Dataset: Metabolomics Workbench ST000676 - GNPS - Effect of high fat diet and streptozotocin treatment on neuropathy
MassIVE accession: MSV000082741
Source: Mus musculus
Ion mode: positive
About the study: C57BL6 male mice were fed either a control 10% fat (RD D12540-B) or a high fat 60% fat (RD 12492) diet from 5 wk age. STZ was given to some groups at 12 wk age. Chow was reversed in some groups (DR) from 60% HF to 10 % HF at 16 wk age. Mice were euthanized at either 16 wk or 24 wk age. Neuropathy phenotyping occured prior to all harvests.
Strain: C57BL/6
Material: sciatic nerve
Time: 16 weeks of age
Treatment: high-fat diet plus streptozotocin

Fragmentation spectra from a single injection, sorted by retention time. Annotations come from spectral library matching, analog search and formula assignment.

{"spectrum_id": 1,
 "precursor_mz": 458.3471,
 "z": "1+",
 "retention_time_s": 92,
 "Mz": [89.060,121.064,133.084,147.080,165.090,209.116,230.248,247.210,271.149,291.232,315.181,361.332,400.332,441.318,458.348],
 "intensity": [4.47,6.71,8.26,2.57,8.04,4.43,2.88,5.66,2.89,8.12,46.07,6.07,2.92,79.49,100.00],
 "ion": ["","C8H9O+","","","C10H13O2+","C12H17O3+","","","","","C16H27O6+","C21H45O4+","","C25H45O6+","precursor"]}
Likely formula C25H44O6 ([M+NH4]+, ion C25H48NO6+). Class: Benzene and substituted derivatives.
Possible structures for C25H44O6 [M+NH4]+ (probability): CCCCCCC(C)(C)c1ccc(OCCOCCOCCOCCOCCO)cc1 0.50; CCCCCCCCCc1ccc(OCCOCCOCCOCCOCCO)cc1 0.06; CCC(C)CCC(CC)c1ccc(OCCOCCOCCOCCOCCO)cc1 0.04; CCCCCC(C)(CC)c1ccc(OCCOCCOCCOCCOCCO)cc1 0.04; none of these 0.36

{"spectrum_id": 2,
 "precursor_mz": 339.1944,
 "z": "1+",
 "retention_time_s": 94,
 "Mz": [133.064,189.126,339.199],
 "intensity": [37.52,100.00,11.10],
 "ion": ["C9H9O+","C13H17O+",""]}
The ion is C22H27O3+.

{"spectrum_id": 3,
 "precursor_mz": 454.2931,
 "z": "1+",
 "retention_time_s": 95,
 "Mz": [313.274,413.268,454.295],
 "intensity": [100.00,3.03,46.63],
 "ion": ["C19H37O3+","","precursor"]}
[M+H]+ of LPE 16:0, C21H44NO7P (rule-based lipid annotation).

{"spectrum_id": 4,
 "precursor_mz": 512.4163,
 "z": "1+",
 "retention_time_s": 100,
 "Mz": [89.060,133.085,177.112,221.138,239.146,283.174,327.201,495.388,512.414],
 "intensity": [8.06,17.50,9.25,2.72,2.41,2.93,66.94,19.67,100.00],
 "ion": ["C4H9O2+","C6H13O3+","C8H17O4+","C10H21O5+","","C12H27O7+","C14H31O8+","C26H55O8+","precursor"]}
Likely formula C26H54O8 ([M+NH4]+, ion C26H58NO8+). Class: Organooxygen compounds.
Possible structures for C26H54O8 [M+NH4]+ (probability): Dodecylheptaglycol, CCCCCCCCCCCCOCCOCCOCCOCCOCCOCCOCCO 0.18; CCCCCCCCCCC(C)OCCOCCOCCOCCOCCOCCOCCO (in silico) 0.07; CCCCCCCC(CCCC)OCCOCCOCCOCCOCCOCCOCCO 0.06; none of these 0.69

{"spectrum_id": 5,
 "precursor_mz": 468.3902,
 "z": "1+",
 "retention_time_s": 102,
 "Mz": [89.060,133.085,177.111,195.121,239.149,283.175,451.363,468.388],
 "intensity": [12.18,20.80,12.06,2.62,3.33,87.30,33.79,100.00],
 "ion": ["","","","","","C12H27O7+","C24H51O7+","precursor"]}
Likely formula C24H50O7 ([M+NH4]+, ion C24H54NO7+). Class: Organooxygen compounds.
Possible structures for C24H50O7 [M+NH4]+ (probability): Hexaethylene glycol monododecyl ether, CCCCCCCCCCCCOCCOCCOCCOCCOCCOCCO 0.45; CCCCCCCCCCC(C)OCCOCCOCCOCCOCCOCCO (in silico) 0.04; CCCCCCCC(CCCC)OCCOCCOCCOCCOCCOCCO 0.03; none of these 0.48

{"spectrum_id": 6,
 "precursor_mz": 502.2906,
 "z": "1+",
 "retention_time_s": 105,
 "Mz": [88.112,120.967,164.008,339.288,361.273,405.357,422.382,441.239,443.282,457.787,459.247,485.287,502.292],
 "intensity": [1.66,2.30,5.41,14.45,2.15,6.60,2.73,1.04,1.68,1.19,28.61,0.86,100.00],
 "ion": ["","","C2H8NNaO4P+","","","","","C21H39NaO6P+","","","C21H41NaO7P+","","precursor"]}
[M+Na]+ of C23H46NO7P. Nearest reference: LPE 18:1; the fit is partial. Class: lysophosphatidylethanolamine.

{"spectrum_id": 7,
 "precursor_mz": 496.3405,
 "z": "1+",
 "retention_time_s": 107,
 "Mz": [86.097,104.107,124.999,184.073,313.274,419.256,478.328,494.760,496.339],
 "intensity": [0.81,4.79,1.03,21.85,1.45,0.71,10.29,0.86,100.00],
 "ion": ["","C5H14NO+","C2H6O4P+","C5H15NO4P+","C19H37O3+","","C24H49NO6P+","","precursor"]}
Fragments are those of a lysophosphatidylcholine. Mass fits LPC 16:0, C24H50NO7P, as [M+H]+.

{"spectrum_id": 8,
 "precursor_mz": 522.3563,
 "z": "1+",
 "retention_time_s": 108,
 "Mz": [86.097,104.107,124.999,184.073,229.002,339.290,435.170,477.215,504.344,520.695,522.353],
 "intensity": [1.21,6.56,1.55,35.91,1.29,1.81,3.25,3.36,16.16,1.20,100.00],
 "ion": ["","C5H14NO+","C2H6O4P+","C5H15NO4P+","","C21H39O3+","","","C26H51NO6P+","","precursor"]}
lysophosphatidylcholine; LPC 18:1; C26H52NO7P; [M+H]+.

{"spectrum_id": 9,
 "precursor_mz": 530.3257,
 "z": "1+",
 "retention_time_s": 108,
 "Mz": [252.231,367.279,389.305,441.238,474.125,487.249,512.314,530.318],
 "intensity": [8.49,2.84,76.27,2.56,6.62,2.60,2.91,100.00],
 "ion": ["C16H30NO+","","C25H41O3+","","","","","precursor"]}
lysophosphatidylethanolamine; LPE 22:4; C27H48NO7P; [M+H]+.

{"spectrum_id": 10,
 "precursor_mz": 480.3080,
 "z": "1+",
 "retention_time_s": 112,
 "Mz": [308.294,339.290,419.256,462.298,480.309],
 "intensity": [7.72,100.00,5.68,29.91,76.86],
 "ion": ["C20H38NO+","C21H39O3+","C21H40O6P+","C23H45NO6P+","precursor"]}
Fragments are those of a lysophosphatidylethanolamine. Mass fits LPE 18:1, C23H46NO7P, as [M+H]+.

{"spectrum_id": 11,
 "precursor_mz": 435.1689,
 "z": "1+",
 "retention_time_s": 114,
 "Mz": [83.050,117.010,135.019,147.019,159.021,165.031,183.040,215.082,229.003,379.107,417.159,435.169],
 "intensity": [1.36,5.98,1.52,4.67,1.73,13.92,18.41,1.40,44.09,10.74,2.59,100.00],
 "ion": ["","","","","","C5H10O4P+","","","C5H11O6P2+","C15H25O7P2+","C19H31O6P2+","precursor"]}
Likely formula C19H32O7P2 ([M+H]+, ion C19H33O7P2+). Class: Benzene and substituted derivatives.
Possible structures for C19H32O7P2 [M+H]+ (probability): CC(C)(C)c1ccc(OP2OCC(CO)(COP(O)O)CO2)c(C(C)(C)C)c1 (in silico) 0.20; none of these 0.80

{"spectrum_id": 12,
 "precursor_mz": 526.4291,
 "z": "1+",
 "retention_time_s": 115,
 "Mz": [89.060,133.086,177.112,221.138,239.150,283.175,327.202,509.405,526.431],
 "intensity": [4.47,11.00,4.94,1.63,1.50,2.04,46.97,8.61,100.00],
 "ion": ["","","","","","C12H27O7+","C14H31O8+","C27H57O8+","precursor"]}
Likely formula C27H56O8 ([M+NH4]+, ion C27H60NO8+). Class: Organooxygen compounds.

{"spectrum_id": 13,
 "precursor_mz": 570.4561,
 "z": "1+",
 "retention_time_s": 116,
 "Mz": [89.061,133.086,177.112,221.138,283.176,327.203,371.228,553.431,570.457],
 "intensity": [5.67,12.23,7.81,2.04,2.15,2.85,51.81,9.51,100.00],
 "ion": ["C4H9O2+","C6H13O3+","C8H17O4+","","C12H27O7+","C14H31O8+","C16H35O9+","C29H61O9+","precursor"]}
Likely formula C29H60O9 ([M+NH4]+, ion C29H64NO9+). Class: Organooxygen compounds.
Possible structures for C29H60O9 [M+NH4]+ (probability): CCCCCCCCCCCC(C)OCCOCCOCCOCCOCCOCCOCCOCCO 0.23; CCCCCCCCCCCCCOCCOCCOCCOCCOCCOCCOCCOCCO 0.06; CCCCCCC(CCCCCC)OCCOCCOCCOCCOCCOCCOCCOCCO (in silico) 0.03; none of these 0.68

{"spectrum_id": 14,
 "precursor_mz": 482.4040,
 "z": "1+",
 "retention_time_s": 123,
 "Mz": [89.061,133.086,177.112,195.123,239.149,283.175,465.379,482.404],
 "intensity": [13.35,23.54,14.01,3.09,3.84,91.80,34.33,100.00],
 "ion": ["","","","","C10H23O6+","C12H27O7+","C25H53O7+","precursor"]}
Likely formula C25H52O7 ([M+NH4]+, ion C25H56NO7+). Class: Organooxygen compounds.
Possible structures for C25H52O7 [M+NH4]+ (probability): CCCCCCCCCCCCCOCCOCCOCCOCCOCCOCCO 0.22; CCCCCCCCCCCC(C)OCCOCCOCCOCCOCCOCCO (in silico) 0.10; none of these 0.68

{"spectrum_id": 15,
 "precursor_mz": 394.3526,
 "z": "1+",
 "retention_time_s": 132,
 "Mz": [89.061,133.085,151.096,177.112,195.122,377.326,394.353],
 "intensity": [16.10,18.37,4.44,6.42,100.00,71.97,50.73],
 "ion": ["","","C6H15O4+","","C8H19O5+","C21H45O5+","precursor"]}
Likely formula C21H44O5 ([M+NH4]+, ion C21H48NO5+). Class: Organooxygen compounds.
Possible structures for C21H44O5 [M+NH4]+ (probability): 2-[2-[2-(2-tridecoxyethoxy)ethoxy]ethoxy]ethanol, CCCCCCCCCCCCCOCCOCCOCCOCCO 0.26; 2-[2-[2-[2-(11-methyldodecoxy)ethoxy]ethoxy]ethoxy]ethanol, CC(C)CCCCCCCCCCOCCOCCOCCOCCO 0.03; none of these 0.71

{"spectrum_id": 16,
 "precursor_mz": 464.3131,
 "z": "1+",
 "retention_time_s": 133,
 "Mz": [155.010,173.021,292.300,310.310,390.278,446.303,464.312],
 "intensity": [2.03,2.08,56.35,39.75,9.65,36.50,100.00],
 "ion": ["","","C20H38N+","C20H40NO+","C20H41NO4P+","C23H45NO5P+","precursor"]}
Lipid LPE O-18:2 (C23H46NO6P, [M+H]+); chains and positions are not fixed.

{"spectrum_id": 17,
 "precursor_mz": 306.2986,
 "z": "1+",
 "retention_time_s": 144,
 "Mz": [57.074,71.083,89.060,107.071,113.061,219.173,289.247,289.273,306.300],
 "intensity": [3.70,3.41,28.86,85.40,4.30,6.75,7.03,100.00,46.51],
 "ion": ["","","","C4H11O3+","","","","C17H37O3+","precursor"]}
Likely formula C17H36O3 ([M+NH4]+, ion C17H40NO3+). Class: Organooxygen compounds.
Possible structures for C17H36O3 [M+NH4]+ (probability): 2-(2-tridecoxyethoxy)ethanol, CCCCCCCCCCCCCOCCOCCO 0.44; 2-[2-(11-methyldodecoxy)ethoxy]ethanol, CC(C)CCCCCCCCCCOCCOCCO 0.03; none of these 0.53

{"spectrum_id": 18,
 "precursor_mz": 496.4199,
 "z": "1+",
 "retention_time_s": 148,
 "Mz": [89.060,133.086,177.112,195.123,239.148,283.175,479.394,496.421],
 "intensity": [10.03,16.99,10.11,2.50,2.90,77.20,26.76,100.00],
 "ion": ["","","","","","C12H27O7+","C26H55O7+","precursor"]}
Likely formula C26H54O7 ([M+NH4]+, ion C26H58NO7+). Class: Organooxygen compounds.
Possible structures for C26H54O7 [M+NH4]+ (probability): 3,6,9,12,15,18-Hexaoxadotriacontan-1-ol, CCCCCCCCCCCCCCOCCOCCOCCOCCOCCOCCO 0.30; CCCCCCCCCCCCC(C)OCCOCCOCCOCCOCCOCCO (in silico) 0.07; none of these 0.63

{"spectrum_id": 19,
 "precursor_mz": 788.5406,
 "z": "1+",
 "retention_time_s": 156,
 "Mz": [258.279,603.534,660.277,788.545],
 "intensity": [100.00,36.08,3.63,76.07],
 "ion": ["C16H36NO+","C39H71O4+","","precursor"]}
Fragments are those of a phosphatidylserine. Mass fits PS 36:2, C42H78NO10P, as [M+H]+.

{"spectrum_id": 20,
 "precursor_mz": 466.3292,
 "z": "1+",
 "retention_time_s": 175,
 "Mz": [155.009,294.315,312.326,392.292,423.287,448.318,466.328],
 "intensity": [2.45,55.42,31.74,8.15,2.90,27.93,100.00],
 "ion": ["","C20H40N+","C20H42NO+","C20H43NO4P+","C21H44O6P+","C23H47NO5P+","precursor"]}
Likely formula C23H48NO6P ([M+H]+, ion C23H49NO6P+). Class: Glycerophospholipids.
